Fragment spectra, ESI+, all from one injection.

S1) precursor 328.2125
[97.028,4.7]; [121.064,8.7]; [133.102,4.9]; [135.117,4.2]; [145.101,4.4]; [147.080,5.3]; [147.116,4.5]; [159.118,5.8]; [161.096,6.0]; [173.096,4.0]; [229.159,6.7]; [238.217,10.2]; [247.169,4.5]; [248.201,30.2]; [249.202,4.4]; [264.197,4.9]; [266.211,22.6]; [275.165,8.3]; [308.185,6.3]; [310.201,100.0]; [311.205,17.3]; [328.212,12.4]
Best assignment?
Composition C17H30NO5+; not identified further. RT 3.8 min.
Peaks: 97.028 C5H5O2+ | 121.064 C8H9O+ | 133.102 C10H13+ | 135.117 C10H15+ | 145.101 C11H13+ | 147.080 C10H11O+ | 147.116 C11H15+ | 159.118 C12H15+ | 161.096 C11H13O+ | 173.096 C12H13O+ | 229.159 C16H21O+ (CH9NO4 lost) | 238.217 C15H28NO+ (C2H2O4 lost) | 247.169 C16H23O2+ (CH7NO3 lost) | 248.201 C16H26NO+ (CH4O4 lost) | 264.197 C16H26NO2+ (CH2O2 + H2O lost) | 266.211 C16H28NO2+ (CH2O3 lost) | 275.165 C17H23O3+ (2 H2O + NH3 lost) | 310.201 C17H28NO4+ (H2O lost) | 328.212 precursor

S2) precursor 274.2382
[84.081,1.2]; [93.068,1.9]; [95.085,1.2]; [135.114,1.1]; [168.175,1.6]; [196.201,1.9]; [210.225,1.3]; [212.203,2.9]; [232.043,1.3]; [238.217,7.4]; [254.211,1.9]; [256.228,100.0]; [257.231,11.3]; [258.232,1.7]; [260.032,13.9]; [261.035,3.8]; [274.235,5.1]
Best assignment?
Composition C15H32NO3+; not identified further. RT 3.8 min.
Peaks: 238.217 C15H28NO+ (2 H2O lost) | 256.228 C15H30NO2+ (H2O lost) | 274.235 precursor
Structure candidates for C15H31NO3 [M+H]+, most likely first: CCCCCCCCCCCNC(C(=O)O)C(C)O (0.08) | 2-(dodecylamino)-3-hydroxypropanoic acid, CCCCCCCCCCCCNC(CO)C(=O)O (0.03) | none of these (0.89)

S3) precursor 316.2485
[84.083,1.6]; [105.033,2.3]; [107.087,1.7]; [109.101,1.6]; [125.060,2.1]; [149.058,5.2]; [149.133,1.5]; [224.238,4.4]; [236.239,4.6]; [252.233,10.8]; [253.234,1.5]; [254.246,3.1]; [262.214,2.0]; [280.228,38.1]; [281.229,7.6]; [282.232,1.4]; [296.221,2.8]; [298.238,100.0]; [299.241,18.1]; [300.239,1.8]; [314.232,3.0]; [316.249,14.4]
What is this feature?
Composition C17H34NO4+; not identified further. RT 4.2 min.
Peaks: 224.238 C15H30N+ (C2H4O4 lost) | 252.233 C16H30NO+ (CH2O2 + H2O lost) | 280.228 C17H30NO2+ (2 H2O lost) | 298.238 C17H32NO3+ (H2O lost) | 316.249 precursor

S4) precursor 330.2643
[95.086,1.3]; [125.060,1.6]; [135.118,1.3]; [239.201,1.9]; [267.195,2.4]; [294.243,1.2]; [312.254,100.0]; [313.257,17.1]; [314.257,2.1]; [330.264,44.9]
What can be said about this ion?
Composition C18H36NO4+; not identified further. RT 4.3 min.
Peaks: 312.254 C18H34NO3+ (H2O lost) | 330.264 precursor

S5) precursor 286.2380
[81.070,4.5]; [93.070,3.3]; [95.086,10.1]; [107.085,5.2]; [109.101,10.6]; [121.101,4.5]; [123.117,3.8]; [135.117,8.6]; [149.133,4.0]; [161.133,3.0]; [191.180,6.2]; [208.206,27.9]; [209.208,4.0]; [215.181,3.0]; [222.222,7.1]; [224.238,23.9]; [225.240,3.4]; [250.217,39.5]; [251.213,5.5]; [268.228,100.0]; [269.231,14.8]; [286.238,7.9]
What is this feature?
C16H32NO3+; most likely C16H31NO3 as [M+H]+. No structure assigned. RT 4.5 min.
Peaks: 81.070 C6H9+ | 95.086 C7H11+ | 107.085 C8H11+ | 109.101 C8H13+ | 121.101 C9H13+ | 135.117 C10H15+ | 149.133 C11H17+ | 191.180 C14H23+ (C2H9NO3 lost) | 208.206 C14H26N+ (C2H6O3 lost) | 222.222 C15H28N+ (CH2O2 + H2O lost) | 224.238 C15H30N+ (CH2O3 lost) | 250.217 C16H28NO+ (2 H2O lost) | 268.228 C16H30NO2+ (H2O lost) | 286.238 precursor

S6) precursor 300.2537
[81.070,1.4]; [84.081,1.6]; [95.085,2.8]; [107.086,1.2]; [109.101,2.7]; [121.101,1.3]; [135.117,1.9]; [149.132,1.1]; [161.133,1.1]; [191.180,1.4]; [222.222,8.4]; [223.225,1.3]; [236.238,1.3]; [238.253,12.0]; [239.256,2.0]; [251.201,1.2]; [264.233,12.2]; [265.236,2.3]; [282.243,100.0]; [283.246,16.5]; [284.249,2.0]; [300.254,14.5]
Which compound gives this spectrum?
C17H34NO3+; most likely C17H33NO3 as [M+H]+. No structure assigned. RT 4.6 min.
Peaks: 222.222 C15H28N+ (C2H6O3 lost) | 238.253 C16H32N+ (CH2O3 lost) | 264.233 C17H30NO+ (2 H2O lost) | 282.243 C17H32NO2+ (H2O lost) | 300.254 precursor

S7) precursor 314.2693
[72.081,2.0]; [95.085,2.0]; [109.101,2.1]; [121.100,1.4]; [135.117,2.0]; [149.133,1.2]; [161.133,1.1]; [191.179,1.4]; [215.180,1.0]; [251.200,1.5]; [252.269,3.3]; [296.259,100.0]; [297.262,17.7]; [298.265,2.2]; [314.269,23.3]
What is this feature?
C18H36NO3+; most likely C18H35NO3 as [M+H]+. No structure assigned. RT 4.6 min.
Peaks: 296.259 C18H34NO2+ (H2O lost) | 314.269 precursor

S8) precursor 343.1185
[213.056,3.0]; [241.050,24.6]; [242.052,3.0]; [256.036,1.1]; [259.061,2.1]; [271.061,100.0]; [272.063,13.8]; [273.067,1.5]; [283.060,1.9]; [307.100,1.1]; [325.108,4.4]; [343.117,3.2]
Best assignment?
Composition C19H19O6+; not identified further. Likely class: Benzopyrans. RT 5.0 min.
Peaks: 241.050 C14H9O4+ | 271.061 C15H11O5+ (C4H8O lost) | 325.108 C19H17O5+ (H2O lost) | 343.117 precursor

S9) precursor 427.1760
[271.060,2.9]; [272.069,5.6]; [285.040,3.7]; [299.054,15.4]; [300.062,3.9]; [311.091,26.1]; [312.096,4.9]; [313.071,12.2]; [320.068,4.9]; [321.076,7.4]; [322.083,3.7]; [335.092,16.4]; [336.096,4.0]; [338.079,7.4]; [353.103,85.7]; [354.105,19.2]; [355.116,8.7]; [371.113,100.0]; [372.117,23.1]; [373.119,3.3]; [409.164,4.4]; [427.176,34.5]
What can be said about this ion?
Level 3: related to the [M+H]+ ion of Cratoxyarborenone E, COc1c(O)cc2c(=O)c3c(O)cc(O)c(CC=C(C)C)c3oc2c1CC=C(C)C, with +O (+15.9949 Da). Formula C24H26O7, [M+H]+. The formula is firmer than the structure. RT 5.3 min.
Peaks: 271.060 C15H11O5+ | 285.040 C15H9O6+ | 299.054 C16H11O6+ | 311.091 C18H15O5+ | 313.071 C17H13O6+ | 353.103 C20H17O6+ (C4H10O lost) | 355.116 C20H19O6+ (C4H8O lost) | 371.113 C20H19O7+ (C4H8 lost) | 427.176 precursor

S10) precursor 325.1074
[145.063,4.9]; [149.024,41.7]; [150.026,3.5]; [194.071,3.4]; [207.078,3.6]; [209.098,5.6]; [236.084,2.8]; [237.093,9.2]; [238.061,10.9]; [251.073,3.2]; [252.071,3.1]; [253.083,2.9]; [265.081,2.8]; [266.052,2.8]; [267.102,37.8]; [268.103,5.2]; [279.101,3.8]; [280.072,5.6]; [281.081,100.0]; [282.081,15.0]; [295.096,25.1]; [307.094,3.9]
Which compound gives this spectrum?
C19H17O5+; most likely C19H16O5 as [M+H]+. No structure assigned. Likely class: 2-arylbenzofuran flavonoids. RT 5.3 min.
Peaks: 149.024 C8H5O3+ | 267.102 C17H15O3+ (C2H2O2 lost) | 281.081 C17H13O4+ (C2H4O lost) | 295.096 C18H15O4+ (CH2O lost)
Structure candidates for C19H16O5 [M+H]+, most likely first: COc1cc(CCC=O)cc2cc(-c3ccc4c(c3)OCO4)oc12 (0.14) | none of these (0.86)

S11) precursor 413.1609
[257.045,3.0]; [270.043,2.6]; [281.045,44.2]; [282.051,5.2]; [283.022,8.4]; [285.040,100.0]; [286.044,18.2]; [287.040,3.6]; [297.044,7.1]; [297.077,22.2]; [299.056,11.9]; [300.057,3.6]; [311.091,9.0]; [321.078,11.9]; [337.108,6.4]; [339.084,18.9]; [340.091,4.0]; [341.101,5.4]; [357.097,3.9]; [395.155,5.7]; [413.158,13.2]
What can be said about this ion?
C23H25O7+; most likely C23H24O7 as [M+H]+. No structure assigned. Likely class: Benzopyrans. RT 5.6 min.
Peaks: 281.045 C16H9O5+ | 285.040 C15H9O6+ | 297.077 C17H13O5+ | 299.056 C16H11O6+ | 311.091 C18H15O5+ | 337.108 C20H17O5+ (C3H8O2 lost) | 341.101 C19H17O6+ (C4H8O lost) | 413.158 precursor
Structure candidates, most likely first: COC(C)=CCc1c(O)cc2oc3cc(O)c(O)c(CC=C(C)C)c3c(=O)c2c1O as [M+H]+ (0.34) | CC(=CCc1c(O)cc2oc3cc(O)c(O)c(CCC(C)(C)O)c3c(=O)c2c1O)CO as [M+H-H2O]+ (in silico) (0.03) | none of these (0.63)

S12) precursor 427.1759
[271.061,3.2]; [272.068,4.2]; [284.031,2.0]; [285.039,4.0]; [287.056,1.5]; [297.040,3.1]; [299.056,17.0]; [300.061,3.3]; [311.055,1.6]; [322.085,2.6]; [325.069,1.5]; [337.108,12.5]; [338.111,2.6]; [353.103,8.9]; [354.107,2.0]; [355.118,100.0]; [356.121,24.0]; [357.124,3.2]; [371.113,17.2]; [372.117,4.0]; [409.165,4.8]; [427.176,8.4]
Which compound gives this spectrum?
Composition C24H27O7+; not identified further. Likely class: Benzopyrans. RT 5.7 min.
Peaks: 285.039 C15H9O6+ | 299.056 C16H11O6+ | 337.108 C20H17O5+ (C4H10O2 lost) | 353.103 C20H17O6+ (C4H10O lost) | 355.118 C20H19O6+ (C4H8O lost) | 371.113 C20H19O7+ (C4H8 lost) | 409.165 C24H25O6+ (H2O lost) | 427.176 precursor

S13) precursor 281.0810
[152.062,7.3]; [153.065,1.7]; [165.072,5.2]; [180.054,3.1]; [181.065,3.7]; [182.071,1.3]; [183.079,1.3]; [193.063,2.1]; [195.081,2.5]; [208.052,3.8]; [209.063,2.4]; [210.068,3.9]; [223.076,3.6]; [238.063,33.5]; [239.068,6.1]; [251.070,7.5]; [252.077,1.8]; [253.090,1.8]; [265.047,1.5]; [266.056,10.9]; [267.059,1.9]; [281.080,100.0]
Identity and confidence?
Composition C17H13O4+; not identified further. RT 5.8 min.
Peaks: 152.062 C12H8+• | 181.065 C13H9O+ | 195.081 C14H11O+ (C3H2O3 lost) | 208.052 C14H8O2+• | 210.068 C14H10O2+• | 223.076 C15H11O2+ (C2H2O2 lost) | 238.063 C15H10O3+• | 251.070 C16H11O3+ (CH2O lost) | 281.080 precursor

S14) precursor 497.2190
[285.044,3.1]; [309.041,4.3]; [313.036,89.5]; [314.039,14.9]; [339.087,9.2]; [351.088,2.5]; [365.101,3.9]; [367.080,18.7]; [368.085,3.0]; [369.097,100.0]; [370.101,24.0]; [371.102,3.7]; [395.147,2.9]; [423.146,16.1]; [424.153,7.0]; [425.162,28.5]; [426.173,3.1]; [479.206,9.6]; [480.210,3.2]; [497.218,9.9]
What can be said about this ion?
Level 4: C22H25FN10O3 | [M+H]+. RT 6.0 min.
Peaks: 367.080 C14H8FN10O2+ | 369.097 C14H10FN10O2+ | 423.146 C20H18FN7O3+• | 424.153 C20H19FN7O3+ (C2H7N3 lost) | 425.162 C20H20FN7O3+• | 479.206 C22H24FN10O2+ (H2O lost) | 497.218 precursor

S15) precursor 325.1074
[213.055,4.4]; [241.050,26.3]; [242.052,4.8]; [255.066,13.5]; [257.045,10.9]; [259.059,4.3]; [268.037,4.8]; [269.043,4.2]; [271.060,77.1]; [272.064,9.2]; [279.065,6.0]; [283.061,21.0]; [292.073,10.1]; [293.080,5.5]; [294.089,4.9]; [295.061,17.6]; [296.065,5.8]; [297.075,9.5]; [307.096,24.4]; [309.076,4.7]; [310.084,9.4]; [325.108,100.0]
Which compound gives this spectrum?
C19H17O5+; most likely C19H16O5 as [M+H]+. No structure assigned. Likely class: Benzopyrans. RT 6.2 min.
Peaks: 213.055 C13H9O3+ | 241.050 C14H9O4+ (C5H8O lost) | 255.066 C15H11O4+ (C4H6O lost) | 257.045 C14H9O5+ (C5H8 lost) | 271.060 C15H11O5+ (C4H6 lost) | 279.065 C17H11O4+ (C2H6O lost) | 283.061 C16H11O5+ (C3H6 lost) | 292.073 C18H12O4+• | 293.080 C18H13O4+ (CH4O lost) | 295.061 C17H11O5+ (C2H6 lost) | 297.075 C17H13O5+ (C2H4 lost) | 307.096 C19H15O4+ (H2O lost) | 309.076 C18H13O5+ (CH4 lost) | 310.084 C18H14O5+• | 325.108 precursor
Structure candidates for C19H16O5 [M+H]+, most likely first: C=C(C)C=Cc1c(OC)cc2oc3c(O)cccc3c(=O)c2c1O (0.09) | C=C(C)C=Cc1c(OC)cc2oc3ccc(O)cc3c(=O)c2c1O (0.03) | none of these (0.88)

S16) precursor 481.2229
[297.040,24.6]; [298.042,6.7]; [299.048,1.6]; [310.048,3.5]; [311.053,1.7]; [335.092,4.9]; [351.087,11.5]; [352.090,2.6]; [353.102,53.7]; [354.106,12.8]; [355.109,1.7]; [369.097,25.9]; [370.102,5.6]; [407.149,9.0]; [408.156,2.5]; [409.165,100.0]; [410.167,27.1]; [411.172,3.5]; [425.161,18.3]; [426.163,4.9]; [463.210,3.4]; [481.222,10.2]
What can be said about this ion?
Composition C28H33O7+; not identified further. Likely class: Benzopyrans. RT 6.2 min.
Peaks: 297.040 C16H9O6+ | 335.092 C20H15O5+ | 351.087 C20H15O6+ | 353.102 C20H17O6+ | 369.097 C20H17O7+ | 407.149 C24H23O6+ (C4H10O lost) | 409.165 C24H25O6+ (C4H8O lost) | 425.161 C24H25O7+ (C4H8 lost) | 481.222 precursor

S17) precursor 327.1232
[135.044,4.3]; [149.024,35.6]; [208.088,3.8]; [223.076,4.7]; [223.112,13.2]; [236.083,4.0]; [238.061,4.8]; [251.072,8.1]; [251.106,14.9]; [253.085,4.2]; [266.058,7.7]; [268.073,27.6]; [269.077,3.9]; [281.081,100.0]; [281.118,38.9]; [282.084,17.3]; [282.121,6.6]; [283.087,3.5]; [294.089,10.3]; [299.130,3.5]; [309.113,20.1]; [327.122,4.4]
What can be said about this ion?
Composition C19H19O5+; not identified further. Likely class: 2-arylbenzofuran flavonoids. RT 6.2 min.
Peaks: 135.044 C8H7O2+ | 149.024 C8H5O3+ | 223.076 C15H11O2+ | 223.112 C16H15O+ | 251.106 C17H15O2+ (C2H4O3 lost) | 253.085 C16H13O3+ (C3H6O2 lost) | 268.073 C16H12O4+• | 281.081 C17H13O4+ (C2H6O lost) | 281.118 C18H17O3+ (CH2O2 lost) | 294.089 C18H14O4+• | 309.113 C19H17O4+ (H2O lost) | 327.122 precursor

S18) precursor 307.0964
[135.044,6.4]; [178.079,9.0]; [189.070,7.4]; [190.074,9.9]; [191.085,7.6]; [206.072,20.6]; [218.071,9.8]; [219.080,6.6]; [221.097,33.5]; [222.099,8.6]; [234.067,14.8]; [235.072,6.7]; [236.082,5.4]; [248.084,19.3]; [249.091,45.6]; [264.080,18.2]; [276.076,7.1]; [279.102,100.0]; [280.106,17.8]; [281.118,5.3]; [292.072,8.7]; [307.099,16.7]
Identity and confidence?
Composition C19H15O4+; not identified further. RT 6.3 min.
Peaks: 135.044 C8H7O2+ | 189.070 C15H9+ | 191.085 C15H11+ | 206.072 C15H10O+• | 219.080 C16H11O+ (C3H4O3 lost) | 221.097 C16H13O+ (C3H2O3 lost) | 234.067 C16H10O2+• | 248.084 C17H12O2+• | 249.091 C17H13O2+ (C2H2O2 lost) | 279.102 C18H15O3+ (CO lost) | 307.099 precursor

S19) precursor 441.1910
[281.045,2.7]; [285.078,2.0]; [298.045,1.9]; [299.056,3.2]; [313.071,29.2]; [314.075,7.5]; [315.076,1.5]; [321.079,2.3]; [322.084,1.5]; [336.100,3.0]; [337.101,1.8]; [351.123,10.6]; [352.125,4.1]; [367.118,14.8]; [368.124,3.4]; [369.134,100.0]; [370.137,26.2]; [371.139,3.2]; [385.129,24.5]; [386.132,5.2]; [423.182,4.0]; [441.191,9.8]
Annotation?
Composition C25H29O7+; not identified further. Likely class: Benzopyrans. RT 6.3 min.
Peaks: 313.071 C17H13O6+ | 351.123 C21H19O5+ (C4H10O2 lost) | 367.118 C21H19O6+ (C4H10O lost) | 369.134 C21H21O6+ (C4H8O lost) | 385.129 C21H21O7+ (C4H8 lost) | 441.191 precursor

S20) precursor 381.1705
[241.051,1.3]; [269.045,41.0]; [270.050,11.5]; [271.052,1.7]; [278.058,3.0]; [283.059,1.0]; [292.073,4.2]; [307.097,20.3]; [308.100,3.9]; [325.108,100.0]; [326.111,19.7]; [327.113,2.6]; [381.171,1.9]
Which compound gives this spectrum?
Composition C23H25O5+; not identified further. Likely class: Benzopyrans. RT 6.4 min.
Peaks: 269.045 C15H9O5+ | 307.097 C19H15O4+ (C4H10O lost) | 325.108 C19H17O5+ (C4H8 lost) | 381.171 precursor

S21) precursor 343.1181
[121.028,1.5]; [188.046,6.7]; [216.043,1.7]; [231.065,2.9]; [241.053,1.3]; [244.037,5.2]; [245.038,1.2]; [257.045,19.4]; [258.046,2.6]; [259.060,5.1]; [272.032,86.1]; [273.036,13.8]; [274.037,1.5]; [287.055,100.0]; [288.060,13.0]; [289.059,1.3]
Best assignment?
C19H19O6+; most likely C19H18O6 as [M+H]+. No structure assigned. Likely class: Benzopyrans. RT 6.5 min.
Peaks: 257.045 C14H9O5+ (C5H10O lost) | 259.060 C14H11O5+ (C5H8O lost) | 272.032 C14H8O6+• | 287.055 C15H11O6+ (C4H8 lost)

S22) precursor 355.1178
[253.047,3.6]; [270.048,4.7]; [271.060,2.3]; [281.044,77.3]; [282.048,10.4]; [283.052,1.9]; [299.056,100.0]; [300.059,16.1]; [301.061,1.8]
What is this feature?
C20H19O6+; most likely C20H18O6 as [M+H]+. No structure assigned. RT 6.5 min.
Peaks: 281.044 C16H9O5+ (C4H10O lost) | 299.056 C16H11O6+ (C4H8 lost)
Structure candidates for C20H18O6 [M+H]+, most likely first: Luteone, CC(C)=CCc1c(O)cc2occ(-c3ccc(O)cc3O)c(=O)c2c1O (0.35) | Artocarpesin, CC(C)=CCc1c(O)cc2oc(-c3ccc(O)cc3O)cc(=O)c2c1O (0.04) | none of these (0.61)

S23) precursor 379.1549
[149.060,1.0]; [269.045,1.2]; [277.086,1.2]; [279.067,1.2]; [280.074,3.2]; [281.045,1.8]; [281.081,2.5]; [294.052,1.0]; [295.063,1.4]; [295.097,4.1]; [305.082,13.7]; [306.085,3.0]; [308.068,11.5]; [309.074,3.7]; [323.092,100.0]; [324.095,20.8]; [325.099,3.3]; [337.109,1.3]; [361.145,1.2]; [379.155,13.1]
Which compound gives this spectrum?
Composition C23H23O5+; not identified further. Likely class: Benzopyrans. RT 6.5 min.
Peaks: 295.097 C18H15O4+ (C5H8O lost) | 305.082 C19H13O4+ (C4H10O lost) | 308.068 C18H12O5+• | 323.092 C19H15O5+ (C4H8 lost) | 379.155 precursor

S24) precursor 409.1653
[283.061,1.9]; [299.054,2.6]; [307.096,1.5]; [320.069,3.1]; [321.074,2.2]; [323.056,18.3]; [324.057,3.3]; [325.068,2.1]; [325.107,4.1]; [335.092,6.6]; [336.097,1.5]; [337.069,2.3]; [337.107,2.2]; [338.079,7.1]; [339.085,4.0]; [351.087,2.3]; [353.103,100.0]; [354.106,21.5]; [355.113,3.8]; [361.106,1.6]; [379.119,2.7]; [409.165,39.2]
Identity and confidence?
Composition C24H25O6+; not identified further. Likely class: Benzopyrans. RT 6.7 min.
Peaks: 323.056 C18H11O6+ (C6H14 lost) | 325.107 C19H17O5+ (C5H8O lost) | 335.092 C20H15O5+ (C4H10O lost) | 353.103 C20H17O6+ (C4H8 lost) | 409.165 precursor

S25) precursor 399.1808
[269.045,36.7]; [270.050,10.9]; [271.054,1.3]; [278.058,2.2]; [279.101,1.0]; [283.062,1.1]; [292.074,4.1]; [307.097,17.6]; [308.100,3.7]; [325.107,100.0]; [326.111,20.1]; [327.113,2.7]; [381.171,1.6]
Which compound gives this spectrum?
C23H27O6+; most likely C23H26O6 as [M+H]+. No structure assigned. Likely class: Benzopyrans. RT 6.8 min.
Peaks: 269.045 C15H9O5+ | 325.107 C19H17O5+ (C4H10O lost)
Structure candidates for C23H26O6 [M+H]+, most likely first: CC(C)=CCc1c(O)cc2oc3ccc(O)c(CCC(C)(C)O)c3c(=O)c2c1O (0.12) | none of these (0.88)

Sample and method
Source given for the study: food metagenome
Acquired on: maXis
Run details: method: C18 reverse phase UHPLC, ESI positive, Bruker maXis impact HD; setting: solid material, frozen; food category: food_source_plant; extract: ethanol-water (19:1); material: mangosteen
Study: GFOP - Food - Beverage - Data set 1
